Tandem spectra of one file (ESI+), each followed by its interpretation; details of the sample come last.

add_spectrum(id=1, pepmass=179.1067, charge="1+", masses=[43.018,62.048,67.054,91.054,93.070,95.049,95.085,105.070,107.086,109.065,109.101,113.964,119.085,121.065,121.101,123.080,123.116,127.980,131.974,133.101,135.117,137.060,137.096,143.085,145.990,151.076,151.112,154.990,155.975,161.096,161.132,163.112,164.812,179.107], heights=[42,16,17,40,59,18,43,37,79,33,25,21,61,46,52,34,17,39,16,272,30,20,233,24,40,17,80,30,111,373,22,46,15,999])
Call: Ion formula C11H15O2+; adduct and structure open. RT 444 s.
Peak assignments: 43.018 = C2H3O+ | 67.054 = C5H7+ | 91.054 = C7H7+ | 93.070 = C7H9+ | 95.049 = C6H7O+ | 95.085 = C7H11+ | 105.070 = C8H9+ | 107.086 = C8H11+ | 109.065 = C7H9O+ | 109.101 = C8H13+ | 119.085 = C9H11+ | 121.065 = C8H9O+ | 121.101 = C9H13+ | 123.080 = C8H11O+ | 123.116 = C9H15+ | 133.101 = C10H13+ | 135.117 = C10H15+ | 137.060 = C8H9O2+ | 137.096 = C9H13O+ | 143.085 = C11H11+ | 151.076 = C9H11O2+ | 151.112 = C10H15O+ | 161.096 = C11H13O+ | 179.107 = C11H15O2+ (precursor)

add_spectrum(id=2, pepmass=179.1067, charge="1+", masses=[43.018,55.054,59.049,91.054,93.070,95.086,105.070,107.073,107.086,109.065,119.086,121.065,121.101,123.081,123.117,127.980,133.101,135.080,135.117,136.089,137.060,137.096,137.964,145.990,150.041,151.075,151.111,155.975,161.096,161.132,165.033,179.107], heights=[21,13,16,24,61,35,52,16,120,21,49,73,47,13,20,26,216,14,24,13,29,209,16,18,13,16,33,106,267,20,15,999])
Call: Ion formula C11H15O2+; adduct and structure open. RT 432 s.
Peak assignments: 43.018 = C2H3O+ | 55.054 = C4H7+ | 59.049 = C3H7O+ | 91.054 = C7H7+ | 93.070 = C7H9+ | 95.086 = C7H11+ | 105.070 = C8H9+ | 107.086 = C8H11+ | 109.065 = C7H9O+ | 119.086 = C9H11+ | 121.065 = C8H9O+ | 121.101 = C9H13+ | 123.081 = C8H11O+ | 123.117 = C9H15+ | 133.101 = C10H13+ | 135.080 = C9H11O+ | 135.117 = C10H15+ | 137.060 = C8H9O2+ | 137.096 = C9H13O+ | 151.075 = C9H11O2+ | 151.111 = C10H15O+ | 161.096 = C11H13O+ | 179.107 = C11H15O2+ (precursor)

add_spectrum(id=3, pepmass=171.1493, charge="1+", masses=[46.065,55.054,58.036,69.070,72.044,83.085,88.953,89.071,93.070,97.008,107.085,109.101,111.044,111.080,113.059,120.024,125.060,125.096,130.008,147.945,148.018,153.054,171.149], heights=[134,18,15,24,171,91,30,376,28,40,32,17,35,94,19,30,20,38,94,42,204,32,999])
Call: Likely formula C9H18N2O ([M+H]+, ion C9H19N2O+). RT 433 s.
Peak assignments: 46.065 = C2H8N+ | 55.054 = C4H7+ | 69.070 = C5H9+ | 72.044 = C3H6NO+ | 83.085 = C6H11+ | 89.071 = C3H9N2O+ | 93.070 = C7H9+ | 107.085 = C8H11+ | 109.101 = C8H13+ | 111.080 = C7H11O+ | 125.096 = C8H13O+ | 171.149 = C9H19N2O+ (precursor)
Chance of each structure for C9H18N2O [M+H]+: 3-Cyclohexyl-1,1-dimethylurea, CN(C)C(=O)NC1CCCCC1: 0.44 | none of these: 0.56

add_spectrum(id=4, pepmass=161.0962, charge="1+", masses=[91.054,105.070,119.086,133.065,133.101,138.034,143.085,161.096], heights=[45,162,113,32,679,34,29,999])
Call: Ion formula C11H13O+; adduct and structure open. RT 428 s.
Peak assignments: 91.054 = C7H7+ | 105.070 = C8H9+ | 119.086 = C9H11+ | 133.065 = C9H9O+ | 133.101 = C10H13+ | 143.085 = C11H11+ | 161.096 = C11H13O+ (precursor)

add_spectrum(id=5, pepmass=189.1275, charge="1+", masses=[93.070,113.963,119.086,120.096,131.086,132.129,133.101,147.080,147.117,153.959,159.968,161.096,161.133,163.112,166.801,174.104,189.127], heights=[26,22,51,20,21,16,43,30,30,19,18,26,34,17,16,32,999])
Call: Ion formula C13H17O+; adduct and structure open. RT 441 s.
Peak assignments: 93.070 = C7H9+ | 119.086 = C9H11+ | 131.086 = C10H11+ | 133.101 = C10H13+ | 147.080 = C10H11O+ | 147.117 = C11H15+ | 161.096 = C11H13O+ | 161.133 = C12H17+ | 163.112 = C11H15O+ | 174.104 = C12H14O+• | 189.127 = C13H17O+ (precursor)
Chance of each structure for C13H16O [M+H]+: 3,4-dimethyl-2,5-bis(prop-1-enyl)cyclopenta-2,4-dien-1-one, CC=CC1=C(C)C(C)=C(C=CC)C1=O: 0.17 | C=C1C(C)C2C=CC=CC(C2=O)C1C: 0.14 | 9-methylidenetricyclo[6.2.2.01,6]dodec-5-en-4-one, C=C1CC23CCC(=O)C=C2CC1CC3: 0.09 | none of these: 0.60

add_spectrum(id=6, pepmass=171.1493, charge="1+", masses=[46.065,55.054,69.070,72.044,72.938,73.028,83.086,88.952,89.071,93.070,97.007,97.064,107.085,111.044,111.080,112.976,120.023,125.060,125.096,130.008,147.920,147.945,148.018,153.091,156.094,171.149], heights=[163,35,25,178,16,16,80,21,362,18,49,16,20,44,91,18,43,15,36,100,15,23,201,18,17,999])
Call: Likely formula C9H18N2O ([M+H]+, ion C9H19N2O+). RT 426 s.
Peak assignments: 46.065 = C2H8N+ | 55.054 = C4H7+ | 69.070 = C5H9+ | 72.044 = C3H6NO+ | 83.086 = C6H11+ | 89.071 = C3H9N2O+ | 93.070 = C7H9+ | 97.064 = C6H9O+ | 107.085 = C8H11+ | 111.080 = C7H11O+ | 125.096 = C8H13O+ | 171.149 = C9H19N2O+ (precursor)
Chance of each structure for C9H18N2O [M+H]+: 3-Cyclohexyl-1,1-dimethylurea, CN(C)C(=O)NC1CCCCC1: 0.44 | none of these: 0.56

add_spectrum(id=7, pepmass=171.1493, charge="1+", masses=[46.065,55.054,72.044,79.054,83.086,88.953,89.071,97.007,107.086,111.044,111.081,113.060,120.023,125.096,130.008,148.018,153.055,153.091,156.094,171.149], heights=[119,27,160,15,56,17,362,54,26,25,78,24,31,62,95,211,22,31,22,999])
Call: Likely formula C9H18N2O ([M+H]+, ion C9H19N2O+). RT 420 s.
Peak assignments: 46.065 = C2H8N+ | 55.054 = C4H7+ | 72.044 = C3H6NO+ | 79.054 = C6H7+ | 83.086 = C6H11+ | 89.071 = C3H9N2O+ | 107.086 = C8H11+ | 111.081 = C7H11O+ | 125.096 = C8H13O+ | 171.149 = C9H19N2O+ (precursor)
Chance of each structure for C9H18N2O [M+H]+: 3-Cyclohexyl-1,1-dimethylurea, CN(C)C(=O)NC1CCCCC1: 0.43 | none of these: 0.57

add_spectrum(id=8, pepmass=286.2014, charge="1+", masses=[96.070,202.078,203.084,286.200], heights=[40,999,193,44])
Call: No confident match or formula. RT 424 s.

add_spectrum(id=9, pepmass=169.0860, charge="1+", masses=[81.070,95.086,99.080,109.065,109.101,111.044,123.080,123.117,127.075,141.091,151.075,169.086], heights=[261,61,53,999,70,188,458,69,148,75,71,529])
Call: Ion formula C9H13O3+; adduct and structure open. RT 428 s.
Peak assignments: 81.070 = C6H9+ | 95.086 = C7H11+ | 99.080 = C6H11O+ | 109.065 = C7H9O+ | 111.044 = C6H7O2+ | 123.080 = C8H11O+ | 127.075 = C7H11O2+ | 141.091 = C8H13O2+ | 151.075 = C9H11O2+ | 169.086 = C9H13O3+ (precursor)

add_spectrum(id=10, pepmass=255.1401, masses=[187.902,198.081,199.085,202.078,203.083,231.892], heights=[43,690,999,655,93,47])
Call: Unknown. RT 422 s.

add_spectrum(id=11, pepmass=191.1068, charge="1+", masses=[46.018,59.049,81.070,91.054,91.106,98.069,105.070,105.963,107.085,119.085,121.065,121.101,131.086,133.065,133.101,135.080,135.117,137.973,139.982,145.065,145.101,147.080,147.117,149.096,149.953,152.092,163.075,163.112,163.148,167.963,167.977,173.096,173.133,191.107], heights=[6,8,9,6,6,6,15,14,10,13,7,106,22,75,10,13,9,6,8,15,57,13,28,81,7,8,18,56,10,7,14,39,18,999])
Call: Ion formula C12H15O2+; adduct and structure open. RT 422 s.
Peak assignments: 59.049 = C3H7O+ | 81.070 = C6H9+ | 91.054 = C7H7+ | 105.070 = C8H9+ | 107.085 = C8H11+ | 119.085 = C9H11+ | 121.065 = C8H9O+ | 121.101 = C9H13+ | 131.086 = C10H11+ | 133.065 = C9H9O+ | 133.101 = C10H13+ | 135.080 = C9H11O+ | 135.117 = C10H15+ | 145.065 = C10H9O+ | 145.101 = C11H13+ | 147.080 = C10H11O+ | 147.117 = C11H15+ | 149.096 = C10H13O+ | 163.075 = C10H11O2+ | 163.112 = C11H15O+ | 173.096 = C12H13O+ | 191.107 = C12H15O2+ (precursor)

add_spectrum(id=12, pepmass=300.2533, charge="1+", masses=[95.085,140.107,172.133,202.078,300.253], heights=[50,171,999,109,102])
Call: Ion formula C17H34NO3+; adduct and structure open. RT 437 s.
Peak assignments: 95.085 = C7H11+ | 140.107 = C8H14NO+ | 172.133 = C9H18NO2+ | 300.253 = C17H34NO3+ (precursor)

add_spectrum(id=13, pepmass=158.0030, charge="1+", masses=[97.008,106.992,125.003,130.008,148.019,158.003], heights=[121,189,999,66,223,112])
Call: No confident match or formula. RT 433 s.

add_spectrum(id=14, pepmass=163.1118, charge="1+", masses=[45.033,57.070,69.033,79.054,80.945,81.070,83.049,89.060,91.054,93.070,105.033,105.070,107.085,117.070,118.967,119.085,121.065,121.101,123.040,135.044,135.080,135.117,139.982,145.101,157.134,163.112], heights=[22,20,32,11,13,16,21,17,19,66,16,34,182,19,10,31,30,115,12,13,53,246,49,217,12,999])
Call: Ion formula C11H15O+; adduct and structure open. RT 444 s.
Peak assignments: 45.033 = C2H5O+ | 57.070 = C4H9+ | 69.033 = C4H5O+ | 79.054 = C6H7+ | 81.070 = C6H9+ | 83.049 = C5H7O+ | 91.054 = C7H7+ | 93.070 = C7H9+ | 105.033 = C7H5O+ | 105.070 = C8H9+ | 107.085 = C8H11+ | 117.070 = C9H9+ | 119.085 = C9H11+ | 121.065 = C8H9O+ | 121.101 = C9H13+ | 135.080 = C9H11O+ | 135.117 = C10H15+ | 145.101 = C11H13+ | 163.112 = C11H15O+ (precursor)

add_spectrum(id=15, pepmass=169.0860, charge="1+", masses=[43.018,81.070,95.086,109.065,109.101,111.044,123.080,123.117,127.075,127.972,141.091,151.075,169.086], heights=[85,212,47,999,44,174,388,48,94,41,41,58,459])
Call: Likely formula C9H12O3 ([M+H]+, ion C9H13O3+). RT 422 s.
Peak assignments: 43.018 = C2H3O+ | 81.070 = C6H9+ | 95.086 = C7H11+ | 109.065 = C7H9O+ | 111.044 = C6H7O2+ | 123.080 = C8H11O+ | 127.075 = C7H11O2+ | 141.091 = C8H13O2+ | 151.075 = C9H11O2+ | 169.086 = C9H13O3+ (precursor)
Chance of each structure for C9H12O3 [M+H]+: 3-methyl-2-(3-oxobutyl)-2H-furan-5-one, CC(=O)CCC1OC(=O)C=C1C: 0.27 | 3,5-dimethyl-5-(2-oxopropyl)furan-2-one, CC(=O)CC1(C)C=C(C)C(=O)O1: 0.14 | CC(=O)CCC1=C(C)COC1=O (in silico): 0.05 | none of these: 0.54

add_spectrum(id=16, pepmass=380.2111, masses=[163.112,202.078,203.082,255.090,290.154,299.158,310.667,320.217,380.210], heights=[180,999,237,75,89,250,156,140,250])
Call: Unknown. RT 440 s.

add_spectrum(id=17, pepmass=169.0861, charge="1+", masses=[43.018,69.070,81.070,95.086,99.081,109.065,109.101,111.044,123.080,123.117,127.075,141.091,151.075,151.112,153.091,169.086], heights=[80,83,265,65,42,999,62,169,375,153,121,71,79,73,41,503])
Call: Ion formula C9H13O3+; adduct and structure open. RT 441 s.
Peak assignments: 43.018 = C2H3O+ | 69.070 = C5H9+ | 81.070 = C6H9+ | 95.086 = C7H11+ | 99.081 = C6H11O+ | 109.065 = C7H9O+ | 111.044 = C6H7O2+ | 123.080 = C8H11O+ | 127.075 = C7H11O2+ | 141.091 = C8H13O2+ | 151.075 = C9H11O2+ | 169.086 = C9H13O3+ (precursor)

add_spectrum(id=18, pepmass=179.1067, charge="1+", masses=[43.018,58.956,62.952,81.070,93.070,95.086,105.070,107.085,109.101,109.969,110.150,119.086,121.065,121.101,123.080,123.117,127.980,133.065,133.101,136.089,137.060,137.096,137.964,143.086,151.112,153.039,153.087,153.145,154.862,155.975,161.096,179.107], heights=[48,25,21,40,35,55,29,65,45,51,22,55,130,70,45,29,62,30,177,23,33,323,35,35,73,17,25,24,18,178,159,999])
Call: Ion formula C11H15O2+; adduct and structure open. RT 422 s.
Peak assignments: 43.018 = C2H3O+ | 81.070 = C6H9+ | 93.070 = C7H9+ | 95.086 = C7H11+ | 105.070 = C8H9+ | 107.085 = C8H11+ | 109.101 = C8H13+ | 119.086 = C9H11+ | 121.065 = C8H9O+ | 121.101 = C9H13+ | 123.080 = C8H11O+ | 123.117 = C9H15+ | 133.065 = C9H9O+ | 133.101 = C10H13+ | 137.060 = C8H9O2+ | 137.096 = C9H13O+ | 143.086 = C11H11+ | 151.112 = C10H15O+ | 161.096 = C11H13O+ | 179.107 = C11H15O2+ (precursor)

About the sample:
Listed for the study as a whole: Synechococcus, environmental samples
Instrument: Orbitrap Exploris 480
Study design: An interlaboratory ring trial of LC-MS/MS on dissolved organic matter (DOM) from seawater mixed with a Synechococcus algal extract at defined proportions. The design compares sample mixes of marine DOM and algal extract, with blanks and QC mixes, to test reproducibility across laboratories.
This injection: material: algal extract only; method: Pos mode, MS2, Orbitrap Exploris 480, C18
Title: DOM Interlab Ring Trial LCMS - Lab 26
Keywords: LCMS, DOM, Algal, Interlab
